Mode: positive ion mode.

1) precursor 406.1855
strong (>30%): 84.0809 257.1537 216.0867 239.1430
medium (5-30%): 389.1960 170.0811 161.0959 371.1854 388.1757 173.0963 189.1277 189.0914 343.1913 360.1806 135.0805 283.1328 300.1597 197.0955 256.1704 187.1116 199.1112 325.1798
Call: Ion C21H28NO7+, likely [M+H]+ of C21H27NO7; structure open. RT 521 s.
Annotated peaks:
388.1757 C21H26NO6+
360.1806 C20H26NO5+
300.1597 C18H22NO3+
283.1328 C18H19O3+
257.1537 C17H21O2+
256.1704 C17H22NO+
239.1430 C17H19O+
216.0867 C9H14NO5+
199.1112 C14H15O+
197.0955 C14H13O+
189.1277 C13H17O+
189.0914 C12H13O2+
187.1116 C13H15O+
173.0963 C12H13O+
170.0811 C8H12NO3+
161.0959 C11H13O+
135.0805 C9H11O+
84.0809 C5H10N+

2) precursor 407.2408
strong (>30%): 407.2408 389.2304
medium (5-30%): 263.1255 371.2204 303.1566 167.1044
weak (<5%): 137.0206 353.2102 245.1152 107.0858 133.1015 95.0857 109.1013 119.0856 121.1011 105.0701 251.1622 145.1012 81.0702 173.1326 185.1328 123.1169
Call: Ion C21H36NaO6+, likely [M+Na]+ of C21H36O6; structure open. RT 584 s.
Annotated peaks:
407.2408 C21H36NaO6+ (precursor)
389.2304 C21H34NaO5+
303.1566 C16H24NaO4+
263.1255 C13H20NaO4+
167.1044 C8H16NaO2+
137.0206 C5H6NaO3+

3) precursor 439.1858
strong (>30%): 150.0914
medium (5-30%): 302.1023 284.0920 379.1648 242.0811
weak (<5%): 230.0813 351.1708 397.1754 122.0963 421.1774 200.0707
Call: The ion is C24H27N2O6+. RT 464 s.
Annotated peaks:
379.1648 C22H23N2O4+
302.1023 C16H16NO5+
284.0920 C16H14NO4+
242.0811 C14H12NO3+
230.0813 C13H12NO3+
150.0914 C9H12NO+

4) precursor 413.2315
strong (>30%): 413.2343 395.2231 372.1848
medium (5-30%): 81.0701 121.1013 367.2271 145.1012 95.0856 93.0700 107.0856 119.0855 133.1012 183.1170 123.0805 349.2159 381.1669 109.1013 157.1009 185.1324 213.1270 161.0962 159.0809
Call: The ion is C25H33O5+. RT 576 s.
Annotated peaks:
413.2343 C25H33O5+ (precursor)
395.2231 C25H31O4+
367.2271 C24H31O3+
349.2159 C24H29O2+
213.1270 C15H17O+
185.1324 C14H17+
183.1170 C14H15+
161.0962 C11H13O+
159.0809 C11H11O+
157.1009 C12H13+
145.1012 C11H13+
133.1012 C10H13+
123.0805 C8H11O+
121.1013 C9H13+
119.0855 C9H11+
109.1013 C8H13+
107.0856 C8H11+
95.0856 C7H11+
93.0700 C7H9+
81.0701 C6H9+

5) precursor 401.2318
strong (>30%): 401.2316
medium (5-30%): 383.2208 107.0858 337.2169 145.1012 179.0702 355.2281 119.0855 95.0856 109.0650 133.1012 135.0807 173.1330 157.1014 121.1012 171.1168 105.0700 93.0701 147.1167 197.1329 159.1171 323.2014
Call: The ion is C24H33O5+. RT 580 s.
Annotated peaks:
401.2316 C24H33O5+ (precursor)
383.2208 C24H31O4+
337.2169 C23H29O2+
323.2014 C22H27O2+
197.1329 C15H17+
179.0702 C10H11O3+
173.1330 C13H17+
171.1168 C13H15+
159.1171 C12H15+
157.1014 C12H13+
147.1167 C11H15+
145.1012 C11H13+
135.0807 C9H11O+
133.1012 C10H13+
121.1012 C9H13+
119.0855 C9H11+
109.0650 C7H9O+
107.0858 C8H11+
105.0700 C8H9+
95.0856 C7H11+
93.0701 C7H9+

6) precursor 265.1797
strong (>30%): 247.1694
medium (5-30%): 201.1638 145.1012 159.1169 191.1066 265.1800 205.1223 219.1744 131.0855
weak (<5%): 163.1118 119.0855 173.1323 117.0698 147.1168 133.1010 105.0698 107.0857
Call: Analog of parthenolide (C=C1C(=O)OC2C1CCC(C)=CCCC1(C)OC21); mass difference +16.0313, +CH4. Likely C16H24O3, observed as [M+H]+. Treat the relationship as a lead only. RT 570 s.
Annotated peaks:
265.1800 C16H25O3+ (precursor)
247.1694 C16H23O2+
219.1744 C15H23O+
205.1223 C13H17O2+
201.1638 C15H21+
191.1066 C12H15O2+
173.1323 C13H17+
163.1118 C11H15O+
159.1169 C12H15+
147.1168 C11H15+
145.1012 C11H13+
133.1010 C10H13+
131.0855 C10H11+
119.0855 C9H11+
117.0698 C9H9+
107.0857 C8H11+
105.0698 C8H9+

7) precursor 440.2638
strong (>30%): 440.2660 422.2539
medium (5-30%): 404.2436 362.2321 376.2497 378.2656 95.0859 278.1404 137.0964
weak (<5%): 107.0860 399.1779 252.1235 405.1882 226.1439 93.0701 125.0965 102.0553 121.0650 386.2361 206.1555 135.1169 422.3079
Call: Best formula C23H37NO7 as [M+H]+; not identified further. RT 501 s.
Annotated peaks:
440.2660 C23H38NO7+ (precursor)
422.2539 C23H36NO6+
404.2436 C23H34NO5+
362.2321 C21H32NO4+
252.1235 C13H18NO4+
226.1439 C12H20NO3+
137.0964 C9H13O+
135.1169 C10H15+
125.0965 C8H13O+
121.0650 C8H9O+
107.0860 C8H11+
102.0553 C4H8NO2+
95.0859 C7H11+
93.0701 C7H9+

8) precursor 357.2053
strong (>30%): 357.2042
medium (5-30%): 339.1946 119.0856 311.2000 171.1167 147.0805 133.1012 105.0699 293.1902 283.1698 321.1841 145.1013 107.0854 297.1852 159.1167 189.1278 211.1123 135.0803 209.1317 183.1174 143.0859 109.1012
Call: The ion is C22H29O4+. RT 565 s.
Annotated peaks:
357.2042 C22H29O4+ (precursor)
339.1946 C22H27O3+
321.1841 C22H25O2+
311.2000 C21H27O2+
297.1852 C20H25O2+
293.1902 C21H25O+
283.1698 C19H23O2+
211.1123 C15H15O+
209.1317 C16H17+
189.1278 C13H17O+
183.1174 C14H15+
171.1167 C13H15+
159.1167 C12H15+
147.0805 C10H11O+
145.1013 C11H13+
143.0859 C11H11+
135.0803 C9H11O+
133.1012 C10H13+
119.0856 C9H11+
109.1012 C8H13+
107.0854 C8H11+
105.0699 C8H9+

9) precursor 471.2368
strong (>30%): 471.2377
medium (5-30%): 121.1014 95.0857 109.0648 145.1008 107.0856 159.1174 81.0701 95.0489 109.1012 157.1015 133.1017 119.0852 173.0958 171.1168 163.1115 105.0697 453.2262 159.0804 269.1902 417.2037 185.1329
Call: Best ion formula, uncertain: C27H35O7+. RT 524 s.
Annotated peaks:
471.2377 C27H35O7+ (precursor)
453.2262 C27H33O6+
269.1902 C19H25O+
185.1329 C14H17+
173.0958 C12H13O+
171.1168 C13H15+
163.1115 C11H15O+
159.1174 C12H15+
159.0804 C11H11O+
157.1015 C12H13+
145.1008 C11H13+
133.1017 C10H13+
121.1014 C9H13+
119.0852 C9H11+
109.1012 C8H13+
109.0648 C7H9O+
107.0856 C8H11+
105.0697 C8H9+
95.0857 C7H11+
95.0489 C6H7O+
81.0701 C6H9+

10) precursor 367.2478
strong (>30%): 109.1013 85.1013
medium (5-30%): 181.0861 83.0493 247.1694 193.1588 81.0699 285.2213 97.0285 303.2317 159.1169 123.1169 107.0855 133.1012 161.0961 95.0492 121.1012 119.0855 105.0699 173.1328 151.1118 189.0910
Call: The ion is C21H35O5+. RT 584 s.
Annotated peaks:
303.2317 C20H31O2+
285.2213 C20H29O+
247.1694 C16H23O2+
193.1588 C13H21O+
189.0910 C12H13O2+
181.0861 C10H13O3+
173.1328 C13H17+
161.0961 C11H13O+
159.1169 C12H15+
151.1118 C10H15O+
133.1012 C10H13+
123.1169 C9H15+
121.1012 C9H13+
119.0855 C9H11+
109.1013 C8H13+
107.0855 C8H11+
105.0699 C8H9+
97.0285 C5H5O2+
95.0492 C6H7O+
85.1013 C6H13+
83.0493 C5H7O+
81.0699 C6H9+

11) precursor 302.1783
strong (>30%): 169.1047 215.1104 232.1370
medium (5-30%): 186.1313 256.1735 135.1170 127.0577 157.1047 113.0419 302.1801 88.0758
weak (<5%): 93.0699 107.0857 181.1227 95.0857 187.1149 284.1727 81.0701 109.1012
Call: Ion C15H28NO3S+, likely [M+H]+ of C15H27NO3S; structure open. Likely class: Carboxylic acids and derivatives. RT 579 s.
Annotated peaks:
302.1801 C15H28NO3S+ (precursor)
256.1735 C14H26NOS+
232.1370 C11H22NO2S+
215.1104 C11H19O2S+
186.1313 C10H20NS+
169.1047 C10H17S+
157.1047 C9H17S+
135.1170 C10H15+
127.0577 C7H11S+
113.0419 C6H9S+
93.0699 C7H9+
88.0758 C4H10NO+

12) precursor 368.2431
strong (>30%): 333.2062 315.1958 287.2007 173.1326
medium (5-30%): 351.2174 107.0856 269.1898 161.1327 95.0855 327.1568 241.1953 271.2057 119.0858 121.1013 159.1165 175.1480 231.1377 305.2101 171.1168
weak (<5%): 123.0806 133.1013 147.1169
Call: Ion C20H34NO5+, likely [M+NH4]+ of C20H30O5; structure open. RT 573 s.
Annotated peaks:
351.2174 C20H31O5+
333.2062 C20H29O4+
315.1958 C20H27O3+
305.2101 C19H29O3+
287.2007 C19H27O2+
271.2057 C19H27O+
269.1898 C19H25O+
241.1953 C18H25+
175.1480 C13H19+
173.1326 C13H17+
171.1168 C13H15+
161.1327 C12H17+
159.1165 C12H15+
147.1169 C11H15+
133.1013 C10H13+
123.0806 C8H11O+
121.1013 C9H13+
119.0858 C9H11+
107.0856 C8H11+
95.0855 C7H11+

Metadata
Source given for the study: environmental samples
Instrument: Q Exactive
Run details: extract: solid phase extraction (PPL), methanol; method: C18 reverse phase, Q Exactive, positive ESI; material: dissolved organic matter from seawater (PPL extract); setting: oxycline
Study: Lab ETNP 2017 and 2018
Keywords: DOM, marine metabolomes
Accession: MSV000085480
